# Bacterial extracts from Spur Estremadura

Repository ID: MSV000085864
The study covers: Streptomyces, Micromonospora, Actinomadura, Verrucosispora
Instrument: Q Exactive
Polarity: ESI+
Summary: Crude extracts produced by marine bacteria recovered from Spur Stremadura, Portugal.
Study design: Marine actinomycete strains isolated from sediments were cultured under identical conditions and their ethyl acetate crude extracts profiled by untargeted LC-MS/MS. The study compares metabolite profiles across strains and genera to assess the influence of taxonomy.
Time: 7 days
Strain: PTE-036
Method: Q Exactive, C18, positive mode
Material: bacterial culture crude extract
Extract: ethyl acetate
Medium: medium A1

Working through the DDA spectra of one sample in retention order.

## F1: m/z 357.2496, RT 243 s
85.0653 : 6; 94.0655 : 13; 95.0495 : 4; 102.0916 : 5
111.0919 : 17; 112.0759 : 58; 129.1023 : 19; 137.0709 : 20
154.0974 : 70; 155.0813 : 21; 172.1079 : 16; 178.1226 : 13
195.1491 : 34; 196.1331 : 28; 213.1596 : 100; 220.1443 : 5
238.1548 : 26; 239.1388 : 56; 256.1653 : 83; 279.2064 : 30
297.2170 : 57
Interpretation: Ion formula probably C17H33N4O4+.
Annotated peaks: 85.0653 C5H9O+ | 94.0655 C6H8N+ | 95.0495 C6H7O+ | 102.0916 C5H12NO+ | 111.0919 C6H11N2+ | 112.0759 C6H10NO+ | 129.1023 C6H13N2O+ | 137.0709 C7H9N2O+ | 154.0974 C7H12N3O+ | 155.0813 C7H11N2O2+ | 172.1079 C7H14N3O2+ | 178.1226 C11H16NO+ | 195.1491 C11H19N2O+ | 196.1331 C11H18NO2+ | 213.1596 C11H21N2O2+ | 238.1548 C12H20N3O2+ | 239.1388 C12H19N2O3+ | 256.1653 C12H22N3O3+ | 279.2064 C16H27N2O2+ | 297.2170 C16H29N2O3+

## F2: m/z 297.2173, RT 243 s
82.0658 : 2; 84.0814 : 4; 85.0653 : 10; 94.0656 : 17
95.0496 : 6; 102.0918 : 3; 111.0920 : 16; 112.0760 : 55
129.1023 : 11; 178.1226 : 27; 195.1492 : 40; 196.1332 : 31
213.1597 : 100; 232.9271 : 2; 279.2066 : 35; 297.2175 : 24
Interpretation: Composition C16H29N2O3+; not identified further.
Annotated peaks: 85.0653 C5H9O+ | 94.0656 C6H8N+ | 95.0496 C6H7O+ | 111.0920 C6H11N2+ | 112.0760 C6H10NO+ | 129.1023 C6H13N2O+ | 178.1226 C11H16NO+ | 195.1492 C11H19N2O+ | 196.1332 C11H18NO2+ | 213.1597 C11H21N2O2+ | 279.2066 C16H27N2O2+ | 297.2175 C16H29N2O3+ (precursor)

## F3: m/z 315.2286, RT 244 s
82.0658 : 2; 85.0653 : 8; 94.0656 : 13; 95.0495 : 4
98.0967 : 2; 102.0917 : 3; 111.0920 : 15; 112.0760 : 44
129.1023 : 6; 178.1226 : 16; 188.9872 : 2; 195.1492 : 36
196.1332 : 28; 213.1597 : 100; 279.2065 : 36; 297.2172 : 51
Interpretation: C16H31N2O4+; most likely C16H30N2O4 as [M+H]+. No structure assigned.
Annotated peaks: 85.0653 C5H9O+ | 94.0656 C6H8N+ | 111.0920 C6H11N2+ | 112.0760 C6H10NO+ | 129.1023 C6H13N2O+ | 195.1492 C11H19N2O+ | 196.1332 C11H18NO2+ | 213.1597 C11H21N2O2+ | 279.2065 C16H27N2O2+ | 297.2172 C16H29N2O3+
Candidates for C16H30N2O4 [M+H]+, with the chance of each: 0.15 CC(C)CC(=O)NCC1CCC(NC(=O)CC(C)C)C(O)O1 | 0.85 other

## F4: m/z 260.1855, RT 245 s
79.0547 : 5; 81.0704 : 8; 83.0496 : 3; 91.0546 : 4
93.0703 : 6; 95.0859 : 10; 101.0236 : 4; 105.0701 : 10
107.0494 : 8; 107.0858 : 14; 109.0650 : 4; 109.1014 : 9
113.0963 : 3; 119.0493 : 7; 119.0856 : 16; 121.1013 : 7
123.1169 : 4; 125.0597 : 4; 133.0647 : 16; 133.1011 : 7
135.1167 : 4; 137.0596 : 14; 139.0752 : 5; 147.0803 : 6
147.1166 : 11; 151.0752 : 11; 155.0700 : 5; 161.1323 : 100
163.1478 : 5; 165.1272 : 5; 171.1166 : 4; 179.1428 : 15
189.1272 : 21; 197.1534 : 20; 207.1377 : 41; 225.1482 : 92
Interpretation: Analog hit: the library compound | CCCCCCC(O)CC=CC(=O)O | [M+CH3CN+H]+ | delta +18.0106 | +H2O. Ion formula C13H26NO4+. The formula is firmer than the structure.
Annotated peaks: 79.0547 C6H7+ | 81.0704 C6H9+ | 83.0496 C5H7O+ | 91.0546 C7H7+ | 93.0703 C7H9+ | 95.0859 C7H11+ | 105.0701 C8H9+ | 107.0494 C7H7O+ | 107.0858 C8H11+ | 109.0650 C7H9O+ | 109.1014 C8H13+ | 113.0963 C7H13O+ | 119.0856 C9H11+ | 121.1013 C9H13+ | 125.0597 C7H9O2+ | 133.0647 C9H9O+ | 133.1011 C10H13+ | 135.1167 C10H15+ | 137.0596 C8H9O2+ | 139.0752 C8H11O2+ | 147.0803 C10H11O+ | 147.1166 C11H15+ | 161.1323 C12H17+ | 165.1272 C11H17O+ | 171.1166 C13H15+ | 179.1428 C12H19O+ | 189.1272 C13H17O+ | 197.1534 C12H21O2+ | 207.1377 C13H19O2+ | 225.1482 C13H21O3+

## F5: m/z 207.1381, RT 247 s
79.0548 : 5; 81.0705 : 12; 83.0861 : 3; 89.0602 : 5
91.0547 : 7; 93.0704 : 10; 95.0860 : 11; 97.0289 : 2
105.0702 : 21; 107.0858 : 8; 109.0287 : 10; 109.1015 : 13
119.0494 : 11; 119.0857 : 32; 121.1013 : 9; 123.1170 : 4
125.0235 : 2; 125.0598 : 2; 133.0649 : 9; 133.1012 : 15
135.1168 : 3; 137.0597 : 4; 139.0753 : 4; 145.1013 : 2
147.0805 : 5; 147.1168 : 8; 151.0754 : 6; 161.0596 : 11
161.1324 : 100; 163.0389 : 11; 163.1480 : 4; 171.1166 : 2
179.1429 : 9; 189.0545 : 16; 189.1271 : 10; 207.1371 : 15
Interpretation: Composition C13H19O2+; not identified further.
Annotated peaks: 79.0548 C6H7+ | 81.0705 C6H9+ | 91.0547 C7H7+ | 93.0704 C7H9+ | 95.0860 C7H11+ | 105.0702 C8H9+ | 107.0858 C8H11+ | 109.0287 C6H5O2+ | 109.1015 C8H13+ | 119.0494 C8H7O+ | 119.0857 C9H11+ | 121.1013 C9H13+ | 123.1170 C9H15+ | 133.0649 C9H9O+ | 133.1012 C10H13+ | 147.0805 C10H11O+ | 147.1168 C11H15+ | 151.0754 C9H11O2+ | 161.1324 C12H17+ | 163.1480 C12H19+ | 179.1429 C12H19O+ | 189.1271 C13H17O+ | 207.1371 C13H19O2+ (precursor)

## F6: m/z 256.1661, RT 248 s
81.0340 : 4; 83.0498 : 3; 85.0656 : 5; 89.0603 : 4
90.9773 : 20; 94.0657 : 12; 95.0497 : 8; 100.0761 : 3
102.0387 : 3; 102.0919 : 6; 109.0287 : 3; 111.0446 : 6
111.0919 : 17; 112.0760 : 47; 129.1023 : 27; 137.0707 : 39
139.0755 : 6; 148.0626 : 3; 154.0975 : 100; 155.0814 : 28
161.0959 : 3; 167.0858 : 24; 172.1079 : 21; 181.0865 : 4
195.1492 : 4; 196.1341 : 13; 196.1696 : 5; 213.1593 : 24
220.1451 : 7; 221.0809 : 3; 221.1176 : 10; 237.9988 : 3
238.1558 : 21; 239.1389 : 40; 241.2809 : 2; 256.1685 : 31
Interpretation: Ion formula probably C12H22N3O3+.
Annotated peaks: 85.0656 C5H9O+ | 94.0657 C6H8N+ | 95.0497 C6H7O+ | 102.0919 C5H12NO+ | 111.0446 C6H7O2+ | 111.0919 C6H11N2+ | 112.0760 C6H10NO+ | 129.1023 C6H13N2O+ | 137.0707 C7H9N2O+ | 154.0975 C7H12N3O+ | 155.0814 C7H11N2O2+ | 172.1079 C7H14N3O2+ | 195.1492 C11H19N2O+ | 196.1341 C11H18NO2+ | 213.1593 C11H21N2O2+ | 220.1451 C12H18N3O+ | 238.1558 C12H20N3O2+ | 239.1389 C12H19N2O3+ | 256.1685 C12H22N3O3+ (precursor)

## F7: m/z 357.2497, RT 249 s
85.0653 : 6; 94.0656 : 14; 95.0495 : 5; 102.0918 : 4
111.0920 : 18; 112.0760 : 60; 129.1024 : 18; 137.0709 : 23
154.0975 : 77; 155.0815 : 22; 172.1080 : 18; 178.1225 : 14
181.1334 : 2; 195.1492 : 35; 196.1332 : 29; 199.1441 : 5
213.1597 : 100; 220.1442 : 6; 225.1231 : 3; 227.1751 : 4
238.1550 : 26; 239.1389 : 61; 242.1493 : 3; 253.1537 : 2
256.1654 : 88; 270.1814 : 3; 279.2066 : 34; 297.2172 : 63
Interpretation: C17H33N4O4+; most likely C17H32N4O4 as [M+H]+. No structure assigned.
Annotated peaks: 85.0653 C5H9O+ | 94.0656 C6H8N+ | 95.0495 C6H7O+ | 102.0918 C5H12NO+ | 111.0920 C6H11N2+ | 112.0760 C6H10NO+ | 129.1024 C6H13N2O+ | 137.0709 C7H9N2O+ | 154.0975 C7H12N3O+ | 155.0815 C7H11N2O2+ | 172.1080 C7H14N3O2+ | 178.1225 C11H16NO+ | 195.1492 C11H19N2O+ | 196.1332 C11H18NO2+ | 199.1441 C10H19N2O2+ | 213.1597 C11H21N2O2+ | 238.1550 C12H20N3O2+ | 239.1389 C12H19N2O3+ | 256.1654 C12H22N3O3+ | 279.2066 C16H27N2O2+ | 297.2172 C16H29N2O3+

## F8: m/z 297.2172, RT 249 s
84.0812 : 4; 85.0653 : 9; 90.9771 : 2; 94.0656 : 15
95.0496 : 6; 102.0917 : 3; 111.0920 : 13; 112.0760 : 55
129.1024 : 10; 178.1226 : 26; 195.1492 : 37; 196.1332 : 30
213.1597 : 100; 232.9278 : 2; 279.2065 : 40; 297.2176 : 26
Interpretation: Composition C16H29N2O3+; not identified further.
Annotated peaks: 85.0653 C5H9O+ | 94.0656 C6H8N+ | 95.0496 C6H7O+ | 111.0920 C6H11N2+ | 112.0760 C6H10NO+ | 129.1024 C6H13N2O+ | 178.1226 C11H16NO+ | 195.1492 C11H19N2O+ | 196.1332 C11H18NO2+ | 213.1597 C11H21N2O2+ | 279.2065 C16H27N2O2+ | 297.2176 C16H29N2O3+ (precursor)

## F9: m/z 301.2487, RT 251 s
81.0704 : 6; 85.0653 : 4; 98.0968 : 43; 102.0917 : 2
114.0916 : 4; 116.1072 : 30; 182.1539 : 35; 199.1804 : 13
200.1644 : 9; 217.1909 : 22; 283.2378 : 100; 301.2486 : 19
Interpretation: Composition C16H33N2O3+; not identified further.
Annotated peaks: 81.0704 C6H9+ | 85.0653 C5H9O+ | 98.0968 C6H12N+ | 114.0916 C6H12NO+ | 116.1072 C6H14NO+ | 182.1539 C11H20NO+ | 199.1804 C11H23N2O+ | 200.1644 C11H22NO2+ | 217.1909 C11H25N2O2+ | 283.2378 C16H31N2O2+ | 301.2486 C16H33N2O3+ (precursor)

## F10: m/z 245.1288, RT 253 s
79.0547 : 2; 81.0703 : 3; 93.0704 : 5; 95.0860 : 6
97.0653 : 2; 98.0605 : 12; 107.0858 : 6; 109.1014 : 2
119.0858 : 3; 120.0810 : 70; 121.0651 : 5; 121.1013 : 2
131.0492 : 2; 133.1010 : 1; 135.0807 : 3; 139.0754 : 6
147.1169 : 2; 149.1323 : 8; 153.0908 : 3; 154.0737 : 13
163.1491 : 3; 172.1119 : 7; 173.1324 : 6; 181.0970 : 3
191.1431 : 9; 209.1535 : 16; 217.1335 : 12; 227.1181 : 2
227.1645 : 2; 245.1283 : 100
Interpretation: Composition C14H17N2O2+; not identified further.
Annotated peaks: 93.0704 C7H9+ | 95.0860 C7H11+ | 98.0605 C5H8NO+ | 107.0858 C8H11+ | 119.0858 C9H11+ | 120.0810 C8H10N+ | 121.0651 C8H9O+ | 135.0807 C9H11O+ | 139.0754 C8H11O2+ | 149.1323 C11H17+ | 153.0908 C9H13O2+ | 154.0737 C7H10N2O2+• | 172.1119 C12H14N+ | 173.1324 C13H17+ | 217.1335 C13H17N2O+ | 245.1283 C14H17N2O2+ (precursor)

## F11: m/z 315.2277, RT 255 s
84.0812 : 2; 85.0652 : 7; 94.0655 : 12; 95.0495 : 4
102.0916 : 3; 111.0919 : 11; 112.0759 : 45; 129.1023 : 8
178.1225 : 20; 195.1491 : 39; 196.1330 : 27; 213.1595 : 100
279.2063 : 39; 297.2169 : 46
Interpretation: C16H31N2O4+; most likely C16H30N2O4 as [M+H]+. No structure assigned.
Annotated peaks: 85.0652 C5H9O+ | 94.0655 C6H8N+ | 95.0495 C6H7O+ | 111.0919 C6H11N2+ | 112.0759 C6H10NO+ | 129.1023 C6H13N2O+ | 195.1491 C11H19N2O+ | 196.1330 C11H18NO2+ | 213.1595 C11H21N2O2+ | 279.2063 C16H27N2O2+ | 297.2169 C16H29N2O3+
Candidates for C16H30N2O4 [M+H]+, with the chance of each: 0.15 CC(C)CC(=O)NCC1CCC(NC(=O)CC(C)C)C(O)O1 | 0.85 other

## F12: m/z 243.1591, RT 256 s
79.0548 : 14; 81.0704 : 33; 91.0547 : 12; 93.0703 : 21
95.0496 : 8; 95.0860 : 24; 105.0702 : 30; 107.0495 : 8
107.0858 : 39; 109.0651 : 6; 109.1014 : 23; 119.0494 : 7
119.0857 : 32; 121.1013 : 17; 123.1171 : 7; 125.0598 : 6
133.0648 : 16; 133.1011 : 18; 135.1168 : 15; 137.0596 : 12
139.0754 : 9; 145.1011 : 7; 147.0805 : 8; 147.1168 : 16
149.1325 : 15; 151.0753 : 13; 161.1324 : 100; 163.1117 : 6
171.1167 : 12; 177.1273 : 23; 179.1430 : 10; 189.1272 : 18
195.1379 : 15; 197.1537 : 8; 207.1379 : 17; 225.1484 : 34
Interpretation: Composition C13H23O4+; not identified further.
Annotated peaks: 79.0548 C6H7+ | 81.0704 C6H9+ | 91.0547 C7H7+ | 93.0703 C7H9+ | 95.0496 C6H7O+ | 95.0860 C7H11+ | 105.0702 C8H9+ | 107.0495 C7H7O+ | 107.0858 C8H11+ | 109.0651 C7H9O+ | 109.1014 C8H13+ | 119.0494 C8H7O+ | 119.0857 C9H11+ | 121.1013 C9H13+ | 123.1171 C9H15+ | 125.0598 C7H9O2+ | 133.0648 C9H9O+ | 133.1011 C10H13+ | 135.1168 C10H15+ | 139.0754 C8H11O2+ | 145.1011 C11H13+ | 147.0805 C10H11O+ | 147.1168 C11H15+ | 149.1325 C11H17+ | 161.1324 C12H17+ | 163.1117 C11H15O+ | 171.1167 C13H15+ | 177.1273 C12H17O+ | 179.1430 C12H19O+ | 189.1272 C13H17O+ | 195.1379 C12H19O2+ | 197.1537 C12H21O2+ | 207.1379 C13H19O2+ | 225.1484 C13H21O3+

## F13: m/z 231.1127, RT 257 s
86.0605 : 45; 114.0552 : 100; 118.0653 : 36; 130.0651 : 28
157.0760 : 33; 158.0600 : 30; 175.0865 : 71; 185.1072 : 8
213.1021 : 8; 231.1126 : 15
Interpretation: Composition C13H15N2O2+; not identified further. Likely class: Indoles and derivatives.
Annotated peaks: 86.0605 C4H8NO+ | 114.0552 C5H8NO2+ | 118.0653 C8H8N+ | 130.0651 C9H8N+ | 157.0760 C10H9N2+ | 158.0600 C10H8NO+ | 175.0865 C10H11N2O+ | 185.1072 C12H13N2+ | 213.1021 C13H13N2O+ | 231.1126 C13H15N2O2+ (precursor)

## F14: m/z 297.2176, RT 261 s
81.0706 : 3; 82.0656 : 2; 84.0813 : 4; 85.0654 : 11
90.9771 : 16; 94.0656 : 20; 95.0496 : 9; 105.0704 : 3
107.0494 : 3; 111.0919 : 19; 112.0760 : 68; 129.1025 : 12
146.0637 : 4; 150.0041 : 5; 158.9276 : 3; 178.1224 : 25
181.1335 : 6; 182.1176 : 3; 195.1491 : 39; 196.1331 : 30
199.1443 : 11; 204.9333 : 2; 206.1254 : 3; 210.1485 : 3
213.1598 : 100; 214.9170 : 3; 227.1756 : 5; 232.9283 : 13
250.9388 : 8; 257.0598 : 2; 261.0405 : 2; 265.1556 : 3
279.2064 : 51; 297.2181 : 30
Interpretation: Composition C16H29N2O3+; not identified further.
Annotated peaks: 85.0654 C5H9O+ | 94.0656 C6H8N+ | 95.0496 C6H7O+ | 111.0919 C6H11N2+ | 112.0760 C6H10NO+ | 129.1025 C6H13N2O+ | 178.1224 C11H16NO+ | 181.1335 C10H17N2O+ | 195.1491 C11H19N2O+ | 196.1331 C11H18NO2+ | 199.1443 C10H19N2O2+ | 213.1598 C11H21N2O2+ | 227.1756 C12H23N2O2+ | 279.2064 C16H27N2O2+ | 297.2181 C16H29N2O3+ (precursor)

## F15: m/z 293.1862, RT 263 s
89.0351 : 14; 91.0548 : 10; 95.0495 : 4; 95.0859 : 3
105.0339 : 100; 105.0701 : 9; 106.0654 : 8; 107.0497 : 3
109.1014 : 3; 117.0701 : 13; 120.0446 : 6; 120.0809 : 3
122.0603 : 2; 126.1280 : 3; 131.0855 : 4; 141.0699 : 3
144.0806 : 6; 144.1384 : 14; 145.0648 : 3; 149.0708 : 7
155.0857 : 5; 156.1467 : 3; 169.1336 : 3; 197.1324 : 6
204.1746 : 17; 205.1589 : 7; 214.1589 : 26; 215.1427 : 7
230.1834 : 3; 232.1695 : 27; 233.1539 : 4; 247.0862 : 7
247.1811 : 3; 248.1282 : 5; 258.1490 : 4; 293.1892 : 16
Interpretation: C16H25N2O3+; most likely C16H24N2O3 as [M+H]+. No structure assigned.
Annotated peaks: 89.0351 C2H5N2O2+ | 91.0548 C7H7+ | 95.0495 C6H7O+ | 105.0339 C7H5O+ | 105.0701 C8H9+ | 106.0654 C7H8N+ | 117.0701 C9H9+ | 120.0446 C7H6NO+ | 144.0806 C10H10N+ | 144.1384 C8H18NO+ | 149.0708 C8H9N2O+ | 155.0857 C12H11+ | 197.1324 C15H17+ | 204.1746 C14H22N+ | 205.1589 C14H21O+ | 214.1589 C15H20N+ | 215.1427 C15H19O+ | 232.1695 C15H22NO+ | 233.1539 C15H21O2+ | 248.1282 C14H18NO3+ | 293.1892 C16H25N2O3+ (precursor)

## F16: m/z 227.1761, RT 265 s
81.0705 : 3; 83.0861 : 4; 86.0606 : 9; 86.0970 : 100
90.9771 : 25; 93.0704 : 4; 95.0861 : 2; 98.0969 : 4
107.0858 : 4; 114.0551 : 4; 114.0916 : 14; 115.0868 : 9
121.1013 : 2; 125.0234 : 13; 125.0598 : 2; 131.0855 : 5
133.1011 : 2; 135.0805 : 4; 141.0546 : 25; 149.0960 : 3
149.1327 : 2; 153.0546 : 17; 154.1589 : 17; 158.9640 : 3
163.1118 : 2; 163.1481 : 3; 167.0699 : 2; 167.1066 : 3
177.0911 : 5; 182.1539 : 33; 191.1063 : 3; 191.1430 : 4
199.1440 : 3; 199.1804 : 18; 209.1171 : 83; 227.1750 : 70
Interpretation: C12H23N2O2+; most likely C12H22N2O2 as [M+H]+. No structure assigned. Likely class: Carboxylic acids and derivatives.
Annotated peaks: 83.0861 C6H11+ | 86.0606 C4H8NO+ | 86.0970 C5H12N+ | 114.0916 C6H12NO+ | 115.0868 C5H11N2O+ | 131.0855 C10H11+ | 154.1589 C10H20N+ | 182.1539 C11H20NO+ | 199.1804 C11H23N2O+ | 227.1750 C12H23N2O2+ (precursor)
Candidates for C12H22N2O2 [M+H]+, with the chance of each: 0.10 Cyclo(L-leucyl-leucyl), CC(C)CC1NC(=O)C(CC(C)C)NC1=O | 0.05 Cyclo-(Leu-Ile), CCC(C)C1N=C(O)C(CC(C)C)N=C1O | 0.85 other

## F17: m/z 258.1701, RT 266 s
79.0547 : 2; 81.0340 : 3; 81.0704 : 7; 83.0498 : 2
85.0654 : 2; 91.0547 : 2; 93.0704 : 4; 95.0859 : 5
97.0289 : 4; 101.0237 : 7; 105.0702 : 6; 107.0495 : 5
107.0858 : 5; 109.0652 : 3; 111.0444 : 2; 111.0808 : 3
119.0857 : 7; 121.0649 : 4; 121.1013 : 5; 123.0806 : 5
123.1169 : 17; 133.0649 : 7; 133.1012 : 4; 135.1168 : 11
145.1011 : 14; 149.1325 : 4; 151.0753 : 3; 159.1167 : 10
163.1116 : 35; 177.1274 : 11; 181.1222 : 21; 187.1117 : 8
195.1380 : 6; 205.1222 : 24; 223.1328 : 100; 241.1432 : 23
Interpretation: C13H24NO4+; most likely C13H20O4 as [M+NH4]+. No structure assigned.
Annotated peaks: 81.0704 C6H9+ | 93.0704 C7H9+ | 95.0859 C7H11+ | 101.0237 C4H5O3+ | 105.0702 C8H9+ | 107.0495 C7H7O+ | 107.0858 C8H11+ | 119.0857 C9H11+ | 121.0649 C8H9O+ | 121.1013 C9H13+ | 123.0806 C8H11O+ | 123.1169 C9H15+ | 133.0649 C9H9O+ | 135.1168 C10H15+ | 145.1011 C11H13+ | 159.1167 C12H15+ | 163.1116 C11H15O+ | 177.1274 C12H17O+ | 181.1222 C11H17O2+ | 187.1117 C13H15O+ | 195.1380 C12H19O2+ | 205.1222 C13H17O2+ | 223.1328 C13H19O3+ | 241.1432 C13H21O4+

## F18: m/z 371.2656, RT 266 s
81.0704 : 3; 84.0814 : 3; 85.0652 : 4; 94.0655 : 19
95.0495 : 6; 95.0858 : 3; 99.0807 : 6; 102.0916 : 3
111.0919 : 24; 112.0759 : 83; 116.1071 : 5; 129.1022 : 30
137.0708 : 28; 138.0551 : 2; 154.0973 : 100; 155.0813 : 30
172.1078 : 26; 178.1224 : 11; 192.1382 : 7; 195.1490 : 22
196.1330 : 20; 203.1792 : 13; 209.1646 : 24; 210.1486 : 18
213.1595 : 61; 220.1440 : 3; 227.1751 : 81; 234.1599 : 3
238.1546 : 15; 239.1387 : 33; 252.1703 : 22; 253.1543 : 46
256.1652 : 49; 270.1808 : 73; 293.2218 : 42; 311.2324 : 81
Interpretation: Best formula C18H34N4O4 as [M+H]+; not identified further.
Annotated peaks: 94.0655 C6H8N+ | 95.0495 C6H7O+ | 99.0807 C6H11O+ | 111.0919 C6H11N2+ | 112.0759 C6H10NO+ | 116.1071 C6H14NO+ | 129.1022 C6H13N2O+ | 137.0708 C7H9N2O+ | 154.0973 C7H12N3O+ | 155.0813 C7H11N2O2+ | 172.1078 C7H14N3O2+ | 178.1224 C11H16NO+ | 192.1382 C12H18NO+ | 195.1490 C11H19N2O+ | 196.1330 C11H18NO2+ | 203.1792 C15H23+ | 209.1646 C12H21N2O+ | 210.1486 C12H20NO2+ | 213.1595 C11H21N2O2+ | 227.1751 C12H23N2O2+ | 238.1546 C12H20N3O2+ | 239.1387 C12H19N2O3+ | 252.1703 C13H22N3O2+ | 253.1543 C13H21N2O3+ | 256.1652 C12H22N3O3+ | 270.1808 C13H24N3O3+ | 293.2218 C17H29N2O2+ | 311.2324 C17H31N2O3+
